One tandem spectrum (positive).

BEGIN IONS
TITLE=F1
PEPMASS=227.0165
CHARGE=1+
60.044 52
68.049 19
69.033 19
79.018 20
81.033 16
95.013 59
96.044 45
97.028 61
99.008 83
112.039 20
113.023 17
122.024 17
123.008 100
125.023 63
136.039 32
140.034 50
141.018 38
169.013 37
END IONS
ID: Ion C7H8NaO7+, likely [M+Na]+ of C7H8O7; structure open. Another ion of the same compound would help confirm this. Elutes at 1.0 min.
Peak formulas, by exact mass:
  m/z 169.013 C7H5O5+ (H3NaO2 lost)
  m/z 141.018 C6H5O4+ (CH3NaO3 lost)
  m/z 125.023 C6H5O3+
  m/z 113.023 C5H5O3+
  m/z 99.008 C4H3O3+
  m/z 97.028 C5H5O2+
  m/z 95.013 C5H3O2+
  m/z 81.033 C5H5O+
  m/z 79.018 C5H3O+
  m/z 69.033 C4H5O+

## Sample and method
Source: Piper
Mass spectrometer: Orbitrap ID-X
Preparation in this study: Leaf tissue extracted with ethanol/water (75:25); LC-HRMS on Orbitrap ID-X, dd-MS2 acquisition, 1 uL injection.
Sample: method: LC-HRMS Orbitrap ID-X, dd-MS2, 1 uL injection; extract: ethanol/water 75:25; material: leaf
Data set: Piper Plants LC-HRMS Screening
